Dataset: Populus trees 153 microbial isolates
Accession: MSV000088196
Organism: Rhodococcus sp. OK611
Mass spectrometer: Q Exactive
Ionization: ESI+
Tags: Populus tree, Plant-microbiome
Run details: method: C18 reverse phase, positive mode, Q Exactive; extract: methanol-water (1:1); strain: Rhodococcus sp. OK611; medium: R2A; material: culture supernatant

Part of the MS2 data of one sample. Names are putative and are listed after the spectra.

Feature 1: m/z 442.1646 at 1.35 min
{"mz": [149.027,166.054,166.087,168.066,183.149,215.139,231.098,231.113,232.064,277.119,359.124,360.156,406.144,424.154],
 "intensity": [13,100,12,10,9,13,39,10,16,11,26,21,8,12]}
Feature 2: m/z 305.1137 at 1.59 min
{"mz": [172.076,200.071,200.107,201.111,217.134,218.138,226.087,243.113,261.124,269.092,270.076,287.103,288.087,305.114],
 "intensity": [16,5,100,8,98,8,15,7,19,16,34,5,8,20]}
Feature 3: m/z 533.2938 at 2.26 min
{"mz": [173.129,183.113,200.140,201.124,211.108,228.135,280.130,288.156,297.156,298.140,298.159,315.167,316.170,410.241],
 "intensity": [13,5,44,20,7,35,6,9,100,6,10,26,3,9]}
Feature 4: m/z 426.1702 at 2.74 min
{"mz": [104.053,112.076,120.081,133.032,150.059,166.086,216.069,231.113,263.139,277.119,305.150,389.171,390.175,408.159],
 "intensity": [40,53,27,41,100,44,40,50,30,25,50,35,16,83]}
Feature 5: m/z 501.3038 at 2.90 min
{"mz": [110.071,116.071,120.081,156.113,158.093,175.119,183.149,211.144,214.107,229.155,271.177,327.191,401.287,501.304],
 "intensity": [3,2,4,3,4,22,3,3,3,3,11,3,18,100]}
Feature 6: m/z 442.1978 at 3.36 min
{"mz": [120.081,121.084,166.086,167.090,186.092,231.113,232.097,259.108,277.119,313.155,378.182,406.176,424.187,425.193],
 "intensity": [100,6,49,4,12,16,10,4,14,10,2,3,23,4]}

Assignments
1 (442.1646): Likely formula C19H27N3O7S ([M+H]+, ion C19H28N3O7S+). Class: Carboxylic acids and derivatives. Confidence 0.94.
Fragment ions: 149.027 = C5H9O3S+; 166.054 = C5H12NO3S+; 166.087 = C9H12NO2+; 168.066 = C8H10NO3+; 183.149 = C10H19N2O+; 215.139 = C10H19N2O3+; 231.098 = C9H15N2O5+; 231.113 = C13H15N2O2+; 232.064 = C9H14NO4S+; 277.119 = C14H17N2O4+; 359.124 = C18H19N2O6+ (CH9NOS lost); 360.156 = C18H22N3O5+ (CH6O2S lost); 406.144 = C19H24N3O5S+ (2 H2O lost); 424.154 = C19H26N3O6S+ (H2O lost)
2 (305.1137): The ion is C15H17N2O5+. Confidence 0.93.
Fragment ions: 172.076 = C11H10NO+; 200.071 = C12H10NO2+; 200.107 = C13H14NO+; 217.134 = C13H17N2O+ (C2O4 lost); 226.087 = C14H12NO2+ (CH5NO3 lost); 243.113 = C14H15N2O2+ (CH2O3 lost); 261.124 = C14H17N2O3+ (CO2 lost); 269.092 = C15H13N2O3+ (2 H2O lost); 270.076 = C15H12NO4+ (H2O + NH3 lost); 287.103 = C15H15N2O4+ (H2O lost); 288.087 = C15H14NO5+ (NH3 lost); 305.114 = precursor
3 (533.2938): Likely formula C22H40N6O9 ([M+H]+, ion C22H41N6O9+). Confidence 1.00.
Fragment ions: 173.129 = C8H17N2O2+; 183.113 = C9H15N2O2+; 200.140 = C9H18N3O2+; 201.124 = C9H17N2O3+; 211.108 = C10H15N2O3+; 228.135 = C10H18N3O3+; 280.130 = C13H18N3O4+; 288.156 = C12H22N3O5+; 297.156 = C13H21N4O4+; 298.140 = C13H20N3O5+; 315.167 = C13H23N4O5+; 410.241 = C19H32N5O5+
4 (426.1702): Likely formula C19H27N3O6S ([M+H]+, ion C19H28N3O6S+).
Fragment ions: 104.053 = C4H10NS+; 112.076 = C6H10NO+; 133.032 = C5H9O2S+; 150.059 = C5H12NO2S+; 166.086 = C9H12NO2+; 216.069 = C9H14NO3S+; 231.113 = C13H15N2O2+; 263.139 = C14H19N2O3+; 277.119 = C14H17N2O4+; 305.150 = C16H21N2O4+; 408.159 = C19H26N3O5S+ (H2O lost)
Structure candidates for C19H27N3O6S [M+H]+, most likely first: CSCCC(NC(=O)CCC(N)C(=O)NC(Cc1ccccc1)C(=O)O)C(=O)O (in silico) 21%; other 79%
5 (501.3038): Likely formula C22H40N6O7 ([M+H]+, ion C22H41N6O7+). Class: Polypeptides.
Fragment ions: 110.071 = C5H8N3+; 116.071 = C5H10NO2+; 156.113 = C7H14N3O+; 158.093 = C6H12N3O2+; 175.119 = C6H15N4O2+; 183.149 = C10H19N2O+; 211.144 = C11H19N2O2+; 214.107 = C10H16NO4+; 229.155 = C11H21N2O3+; 271.177 = C12H23N4O3+; 327.191 = C16H27N2O5+; 401.287 = C18H37N6O4+; 501.304 = precursor
6 (442.1978): Likely formula C23H27N3O6 ([M+H]+, ion C23H28N3O6+). Confidence 1.00.
Fragment ions: 166.086 = C9H12NO2+; 186.092 = C12H12NO+; 231.113 = C13H15N2O2+; 232.097 = C13H14NO3+; 277.119 = C14H17N2O4+; 313.155 = C18H21N2O3+; 424.187 = C23H26N3O5+ (H2O lost)
Structure candidates for C23H27N3O6 [M+H]+, most likely first: NC(CCC(=O)NC(Cc1ccccc1)C(=O)NC(Cc1ccccc1)C(=O)O)C(=O)O (in silico) 9%; NC(CCC(=O)NC(Cc1ccccc1)C(=O)O)C(=O)NC(Cc1ccccc1)C(=O)O (in silico) 8%; Glu-Phe-Phe, NC(CCC(=O)O)C(=O)NC(Cc1ccccc1)C(=O)NC(Cc1ccccc1)C(=O)O 4%; other 79%
